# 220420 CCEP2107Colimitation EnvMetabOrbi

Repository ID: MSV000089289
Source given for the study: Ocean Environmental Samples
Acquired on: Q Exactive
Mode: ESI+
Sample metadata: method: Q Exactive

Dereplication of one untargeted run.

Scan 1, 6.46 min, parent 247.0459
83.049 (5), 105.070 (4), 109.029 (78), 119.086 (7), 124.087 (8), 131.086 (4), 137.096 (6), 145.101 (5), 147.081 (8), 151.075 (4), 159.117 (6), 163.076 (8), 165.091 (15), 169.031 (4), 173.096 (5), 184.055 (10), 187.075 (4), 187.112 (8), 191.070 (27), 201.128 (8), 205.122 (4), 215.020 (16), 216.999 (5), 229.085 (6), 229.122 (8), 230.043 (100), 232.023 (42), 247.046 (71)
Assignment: C10H15O3S2+; most likely C10H14O3S2 as [M+H]+. No structure assigned.
Candidates for C10H14O3S2 [M+H]+, with the chance of each: 0.18 COc1cc([S+](C)[O-])c(OC)cc1SC (in silico) | 0.82 other
Fragment ions: 83.049: C5H7O+ loss of C5H8O2S2 | 109.029: C6H5O2+ loss of C4H10OS2 | 119.086: C9H11+ loss of CH4O3S2 | 131.086: C10H11+ loss of H4O3S2 | 137.096: C9H13O+ loss of CH2O2S2 | 147.081: C10H11O+ loss of H4O2S2 | 151.075: C9H11O2+ loss of CH4OS2 | 163.076: C10H11O2+ loss of H4OS2 | 165.091: C10H13O2+ loss of H2OS2 | 184.055: C9H12O2S+• | 215.020: C9H11O2S2+ loss of CH4O | 216.999: C8H9O3S2+ loss of C2H6 | 230.043: C10H14O2S2+• | 232.023: C9H12O3S2+• | 247.046: precursor

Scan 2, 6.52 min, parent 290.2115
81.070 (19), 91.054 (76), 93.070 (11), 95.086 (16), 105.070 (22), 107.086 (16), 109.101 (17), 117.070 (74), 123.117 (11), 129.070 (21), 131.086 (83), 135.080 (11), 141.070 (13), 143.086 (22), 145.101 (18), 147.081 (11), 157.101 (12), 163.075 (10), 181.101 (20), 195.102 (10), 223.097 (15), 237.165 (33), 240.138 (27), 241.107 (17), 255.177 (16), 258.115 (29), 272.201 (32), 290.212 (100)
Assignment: Composition C18H28NO2+; not identified further.
Fragment ions: 81.070: C6H9+ | 91.054: C7H7+ loss of C11H21NO2 | 93.070: C7H9+ loss of C11H19NO2 | 95.086: C7H11+ loss of C11H17NO2 | 105.070: C8H9+ loss of C10H19NO2 | 107.086: C8H11+ loss of C10H17NO2 | 109.101: C8H13+ loss of C10H15NO2 | 117.070: C9H9+ loss of C9H19NO2 | 123.117: C9H15+ loss of C9H13NO2 | 129.070: C10H9+ loss of C8H19NO2 | 131.086: C10H11+ loss of C8H17NO2 | 135.080: C9H11O+ loss of C9H17NO | 141.070: C11H9+ loss of C7H19NO2 | 143.086: C11H11+ loss of C7H17NO2 | 145.101: C11H13+ loss of C7H15NO2 | 147.081: C10H11O+ loss of C8H17NO | 157.101: C12H13+ loss of C6H15NO2 | 163.075: C10H11O2+ loss of C8H17N | 237.165: C18H21+ loss of 2 H2O + NH3 | 272.201: C18H26NO+ loss of H2O | 290.212: precursor

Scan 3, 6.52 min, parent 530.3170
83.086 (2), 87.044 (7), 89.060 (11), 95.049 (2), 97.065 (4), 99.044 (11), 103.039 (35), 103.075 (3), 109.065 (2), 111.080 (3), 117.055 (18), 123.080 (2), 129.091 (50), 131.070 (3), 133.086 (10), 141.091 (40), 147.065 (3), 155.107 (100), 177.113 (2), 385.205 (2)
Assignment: C23H48NO12+; most likely C23H44O12 as [M+NH4]+. No structure assigned.
Fragment ions: 87.044: C4H7O2+ | 89.060: C4H9O2+ | 99.044: C5H7O2+ | 103.039: C4H7O3+ | 117.055: C5H9O3+ | 129.091: C7H13O2+ | 133.086: C6H13O3+ | 141.091: C8H13O2+ | 155.107: C9H15O2+

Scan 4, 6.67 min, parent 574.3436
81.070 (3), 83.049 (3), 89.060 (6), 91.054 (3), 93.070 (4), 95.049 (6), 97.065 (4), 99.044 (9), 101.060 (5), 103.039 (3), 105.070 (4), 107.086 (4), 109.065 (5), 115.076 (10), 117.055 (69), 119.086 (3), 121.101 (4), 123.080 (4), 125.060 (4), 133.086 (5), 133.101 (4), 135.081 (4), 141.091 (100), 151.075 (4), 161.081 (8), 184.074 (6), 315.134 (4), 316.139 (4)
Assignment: C25H52NO13+; most likely C25H48O13 as [M+NH4]+. No structure assigned. Class: Carboxylic acids and derivatives.
Candidates for C25H48O13 [M+NH4]+, with the chance of each: 0.11 COC(=O)COCCOCCOCCOCCOCCOCCOCCOCCOCC(=O)OC(C)(C)C | 0.89 other
Fragment ions: 89.060: C4H9O2+ | 95.049: C6H7O+ | 97.065: C6H9O+ | 99.044: C5H7O2+ | 101.060: C5H9O2+ | 109.065: C7H9O+ | 115.076: C6H11O2+ | 117.055: C5H9O3+ | 133.086: C6H13O3+ | 141.091: C8H13O2+ | 161.081: C7H13O4+

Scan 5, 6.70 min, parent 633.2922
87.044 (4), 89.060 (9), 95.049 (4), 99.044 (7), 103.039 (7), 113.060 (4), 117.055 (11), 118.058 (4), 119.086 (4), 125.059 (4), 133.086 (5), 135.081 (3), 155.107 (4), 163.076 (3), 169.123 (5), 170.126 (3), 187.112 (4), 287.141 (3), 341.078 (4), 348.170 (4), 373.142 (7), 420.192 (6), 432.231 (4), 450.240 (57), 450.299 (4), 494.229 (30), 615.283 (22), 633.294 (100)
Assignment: C34H41N4O8+; most likely C34H40N4O8 as [M+H]+. No structure assigned.
Fragment ions: 87.044: C4H7O2+ | 95.049: C6H7O+ | 99.044: C5H7O2+ | 103.039: C4H7O3+ | 113.060: C6H9O2+ | 117.055: C5H9O3+ | 119.086: C9H11+ | 125.059: C7H9O2+ | 135.081: C9H11O+ | 155.107: C9H15O2+ | 163.076: C10H11O2+ | 169.123: C10H17O2+ | 187.112: C13H15O+ | 373.142: C22H19N3O3+• | 420.192: C24H26N3O4+ | 450.240: C26H32N3O4+ loss of C8H9NO4 | 494.229: C27H32N3O6+ loss of C7H9NO2 | 615.283: C34H39N4O7+ loss of H2O | 633.294: precursor
